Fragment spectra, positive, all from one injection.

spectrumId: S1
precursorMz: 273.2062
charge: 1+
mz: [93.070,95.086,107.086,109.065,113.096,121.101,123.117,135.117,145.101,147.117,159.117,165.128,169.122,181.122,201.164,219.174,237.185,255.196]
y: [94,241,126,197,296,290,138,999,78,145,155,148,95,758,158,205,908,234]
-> Likely formula C15H28O4 ([M+H]+, ion C15H29O4+). tR 472 s.
Peak formulas, by exact mass: 93.070 C7H9+ loss of C8H20O4; 95.086 C7H11+ loss of C8H18O4; 107.086 C8H11+ loss of C7H18O4; 109.065 C7H9O+ loss of C8H20O3; 113.096 C7H13O+ loss of C8H16O3; 121.101 C9H13+ loss of C6H16O4; 123.117 C9H15+ loss of C6H14O4; 135.117 C10H15+ loss of C5H14O4; 145.101 C11H13+ loss of C4H16O4; 147.117 C11H15+ loss of C4H14O4; 159.117 C12H15+ loss of C3H14O4; 169.122 C10H17O2+ loss of C5H12O2; 201.164 C15H21+ loss of H8O4; 219.174 C15H23O+ loss of 3 H2O; 237.185 C15H25O2+ loss of 2 H2O; 255.196 C15H27O3+ loss of H2O

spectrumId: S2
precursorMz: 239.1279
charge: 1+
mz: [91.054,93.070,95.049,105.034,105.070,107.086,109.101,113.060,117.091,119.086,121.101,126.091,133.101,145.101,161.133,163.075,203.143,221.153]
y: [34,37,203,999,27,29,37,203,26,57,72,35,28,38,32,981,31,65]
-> Likely formula C13H18O4 ([M+H]+, ion C13H19O4+). Class: Benzene and substituted derivatives. tR 470 s.
Peak formulas, by exact mass: 95.049 C6H7O+ loss of C7H12O3; 105.034 C7H5O+ loss of C6H14O3; 113.060 C6H9O2+ loss of C7H10O2; 119.086 C9H11+ loss of C4H8O4; 121.101 C9H13+ loss of C4H6O4; 163.075 C10H11O2+ loss of C3H8O2

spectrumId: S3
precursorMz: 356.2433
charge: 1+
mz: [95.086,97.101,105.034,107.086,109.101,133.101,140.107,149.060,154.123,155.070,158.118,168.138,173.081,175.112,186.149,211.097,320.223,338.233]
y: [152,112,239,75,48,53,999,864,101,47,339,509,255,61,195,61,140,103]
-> Likely formula C19H33NO5 ([M+H]+, ion C19H34NO5+). tR 474 s.
Peak formulas, by exact mass: 95.086 C7H11+; 97.101 C7H13+; 105.034 C7H5O+; 107.086 C8H11+; 109.101 C8H13+; 133.101 C10H13+; 140.107 C8H14NO+; 149.060 C9H9O2+; 154.123 C9H16NO+; 155.070 C8H11O3+; 158.118 C8H16NO2+ loss of C11H18O3; 168.138 C10H18NO+ loss of C9H16O4; 173.081 C8H13O4+ loss of C11H21NO; 175.112 C12H15O+ loss of C7H19NO4; 186.149 C10H20NO2+ loss of C9H14O3; 211.097 C11H15O4+ loss of C8H19NO; 320.223 C19H30NO3+ loss of 2 H2O; 338.233 C19H32NO4+ loss of H2O

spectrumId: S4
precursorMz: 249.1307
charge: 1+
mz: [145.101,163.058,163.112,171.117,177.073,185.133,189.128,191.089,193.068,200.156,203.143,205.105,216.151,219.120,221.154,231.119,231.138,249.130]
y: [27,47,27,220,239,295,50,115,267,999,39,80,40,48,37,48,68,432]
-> Tentative composition C15H21OS+. tR 474 s.
Peak formulas, by exact mass: 163.058 C10H11S+ loss of C5H10O; 171.117 C13H15+ loss of C2H6OS; 177.073 C11H13S+ loss of C4H8O; 185.133 C14H17+ loss of CH4OS; 189.128 C13H17O+ loss of C2H4S; 191.089 C12H15S+ loss of C3H6O; 193.068 C11H13OS+ loss of C4H8; 200.156 C15H20+•; 205.105 C13H17S+ loss of C2H4O; 219.120 C14H19S+ loss of CH2O; 249.130 precursor

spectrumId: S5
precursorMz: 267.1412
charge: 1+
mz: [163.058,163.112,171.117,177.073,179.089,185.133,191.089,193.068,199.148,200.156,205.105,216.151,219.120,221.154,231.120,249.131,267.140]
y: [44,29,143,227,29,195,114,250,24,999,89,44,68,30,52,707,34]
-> The ion is C15H23O2S+. tR 474 s.
Peak formulas, by exact mass: 163.058 C10H11S+ loss of C5H12O2; 171.117 C13H15+ loss of C2H8O2S; 177.073 C11H13S+ loss of C4H10O2; 185.133 C14H17+ loss of CH6O2S; 191.089 C12H15S+ loss of C3H8O2; 193.068 C11H13OS+ loss of C4H10O; 200.156 C15H20+•; 205.105 C13H17S+ loss of C2H6O2; 219.120 C14H19S+ loss of CH4O2; 231.120 C15H19S+ loss of 2 H2O; 249.131 C15H21OS+ loss of H2O; 267.140 precursor

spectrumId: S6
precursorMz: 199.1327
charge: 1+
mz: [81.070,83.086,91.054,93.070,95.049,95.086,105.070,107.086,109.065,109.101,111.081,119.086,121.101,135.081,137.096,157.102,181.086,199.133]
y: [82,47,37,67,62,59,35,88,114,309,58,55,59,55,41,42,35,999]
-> Likely formula C11H18O3 ([M+H]+, ion C11H19O3+). tR 479 s.
Peak formulas, by exact mass: 81.070 C6H9+ loss of C5H10O3; 83.086 C6H11+ loss of C5H8O3; 91.054 C7H7+ loss of C4H12O3; 93.070 C7H9+ loss of C4H10O3; 95.049 C6H7O+ loss of C5H12O2; 95.086 C7H11+ loss of C4H8O3; 105.070 C8H9+ loss of C3H10O3; 107.086 C8H11+ loss of C3H8O3; 109.065 C7H9O+ loss of C4H10O2; 109.101 C8H13+ loss of C3H6O3; 111.081 C7H11O+ loss of C4H8O2; 119.086 C9H11+ loss of C2H8O3; 121.101 C9H13+ loss of C2H6O3; 135.081 C9H11O+ loss of C2H8O2; 137.096 C9H13O+ loss of C2H6O2; 199.133 precursor

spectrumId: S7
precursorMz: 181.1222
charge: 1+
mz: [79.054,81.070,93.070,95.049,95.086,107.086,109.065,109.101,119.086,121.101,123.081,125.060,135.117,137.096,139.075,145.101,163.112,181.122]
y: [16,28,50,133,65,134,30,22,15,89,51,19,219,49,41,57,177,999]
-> Tentative: Dihydroactinidiolide (C11H16O2, [M+H]+), CC1(C)CCCC2(C)OC(=O)C=C12, or a close isomer. Compound class: Organoheterocyclic compounds / Benzofurans. tR 479 s.
Peak formulas, by exact mass: 79.054 C6H7+ loss of C5H10O2; 81.070 C6H9+ loss of C5H8O2; 93.070 C7H9+ loss of C4H8O2; 95.086 C7H11+ loss of C4H6O2; 107.086 C8H11+ loss of C3H6O2; 109.101 C8H13+ loss of C3H4O2; 119.086 C9H11+ loss of C2H6O2; 121.101 C9H13+ loss of C2H4O2; 123.081 C8H11O+ loss of C3H6O; 125.060 C7H9O2+ loss of C4H8; 135.117 C10H15+ loss of CH2O2; 139.075 C8H11O2+ loss of C3H6; 145.101 C11H13+ loss of 2 H2O; 163.112 C11H15O+ loss of H2O; 181.122 precursor

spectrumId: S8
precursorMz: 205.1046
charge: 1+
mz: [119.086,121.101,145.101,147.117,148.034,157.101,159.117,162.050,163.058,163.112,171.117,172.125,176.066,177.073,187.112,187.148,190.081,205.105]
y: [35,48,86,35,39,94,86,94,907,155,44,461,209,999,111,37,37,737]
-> The ion is C13H17S+. tR 481 s.
Peak formulas, by exact mass: 121.101 C9H13+ loss of C4H4S; 145.101 C11H13+ loss of C2H4S; 157.101 C12H13+ loss of CH4S; 159.117 C12H15+ loss of CH2S; 163.058 C10H11S+ loss of C3H6; 171.117 C13H15+ loss of H2S; 172.125 C13H16+•; 176.066 C11H12S+•; 177.073 C11H13S+ loss of C2H4; 205.105 precursor

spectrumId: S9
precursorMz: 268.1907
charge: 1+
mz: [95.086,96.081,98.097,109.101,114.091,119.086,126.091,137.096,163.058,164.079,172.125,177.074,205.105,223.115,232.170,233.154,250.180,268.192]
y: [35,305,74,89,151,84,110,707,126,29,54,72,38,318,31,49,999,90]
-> The ion is C15H26NO3+. tR 482 s.
Peak formulas, by exact mass: 96.081 C6H10N+ loss of C9H16O3; 98.097 C6H12N+ loss of C9H14O3; 109.101 C8H13+ loss of C7H13NO3; 114.091 C6H12NO+ loss of C9H14O2; 119.086 C9H11+ loss of C6H15NO3; 126.091 C7H12NO+ loss of C8H14O2; 137.096 C9H13O+ loss of C6H13NO2; 233.154 C15H21O2+ loss of H2O + NH3; 250.180 C15H24NO2+ loss of H2O; 268.192 precursor

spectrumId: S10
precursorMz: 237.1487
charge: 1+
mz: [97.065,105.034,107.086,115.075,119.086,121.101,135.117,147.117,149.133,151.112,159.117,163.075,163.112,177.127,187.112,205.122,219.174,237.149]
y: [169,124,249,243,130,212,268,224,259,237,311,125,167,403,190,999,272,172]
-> Likely formula C14H20O3 ([M+H]+, ion C14H21O3+). tR 489 s.
Peak formulas, by exact mass: 97.065 C6H9O+ loss of C8H12O2; 105.034 C7H5O+ loss of C7H16O2; 107.086 C8H11+ loss of C6H10O3; 115.075 C6H11O2+ loss of C8H10O; 119.086 C9H11+ loss of C5H10O3; 121.101 C9H13+ loss of C5H8O3; 135.117 C10H15+ loss of C4H6O3; 147.117 C11H15+ loss of C3H6O3; 149.133 C11H17+ loss of C3H4O3; 151.112 C10H15O+ loss of C4H6O2; 159.117 C12H15+ loss of C2H6O3; 163.075 C10H11O2+ loss of C4H10O; 163.112 C11H15O+ loss of C3H6O2; 177.127 C12H17O+ loss of C2H4O2; 187.112 C13H15O+ loss of CH6O2; 205.122 C13H17O2+ loss of CH4O; 237.149 precursor

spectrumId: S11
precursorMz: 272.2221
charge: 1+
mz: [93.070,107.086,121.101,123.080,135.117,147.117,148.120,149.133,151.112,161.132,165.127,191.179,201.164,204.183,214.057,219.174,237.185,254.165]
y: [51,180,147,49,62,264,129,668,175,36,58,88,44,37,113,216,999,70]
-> Likely formula C15H26O3 ([M+NH4]+, ion C15H30NO3+). tR 488 s.
Peak formulas, by exact mass: 93.070 C7H9+ loss of C8H21NO3; 107.086 C8H11+ loss of C7H19NO3; 121.101 C9H13+ loss of C6H17NO3; 123.080 C8H11O+ loss of C7H19NO2; 135.117 C10H15+ loss of C5H15NO3; 147.117 C11H15+ loss of C4H15NO3; 149.133 C11H17+ loss of C4H13NO3; 191.179 C14H23+ loss of CH7NO3; 201.164 C15H21+ loss of H9NO3; 219.174 C15H23O+ loss of 2 H2O + NH3; 237.185 C15H25O2+ loss of H2O + NH3

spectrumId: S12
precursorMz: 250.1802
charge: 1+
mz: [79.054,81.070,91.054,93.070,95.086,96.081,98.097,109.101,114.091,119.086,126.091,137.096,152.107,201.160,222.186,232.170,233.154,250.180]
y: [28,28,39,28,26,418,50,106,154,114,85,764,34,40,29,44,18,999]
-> The ion is C15H24NO2+. tR 476 s.
Peak formulas, by exact mass: 91.054 C7H7+ loss of C8H17NO2; 96.081 C6H10N+ loss of C9H14O2; 98.097 C6H12N+ loss of C9H12O2; 109.101 C8H13+ loss of C7H11NO2; 114.091 C6H12NO+ loss of C9H12O; 119.086 C9H11+ loss of C6H13NO2; 126.091 C7H12NO+ loss of C8H12O; 137.096 C9H13O+ loss of C6H11NO; 152.107 C9H14NO+ loss of C6H10O; 232.170 C15H22NO+ loss of H2O; 250.180 precursor

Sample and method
Source given for the study: environmental samples
MS platform: Q Exactive
Study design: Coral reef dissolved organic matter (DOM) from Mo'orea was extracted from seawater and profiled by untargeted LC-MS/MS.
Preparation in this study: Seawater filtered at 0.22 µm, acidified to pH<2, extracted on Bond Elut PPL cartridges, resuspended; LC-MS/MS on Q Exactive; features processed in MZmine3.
Setting: coral reef, Mo'orea
Material: seawater DOM (PPL extract)
Method: Q Exactive LC-MS/MS, PPL extract
Data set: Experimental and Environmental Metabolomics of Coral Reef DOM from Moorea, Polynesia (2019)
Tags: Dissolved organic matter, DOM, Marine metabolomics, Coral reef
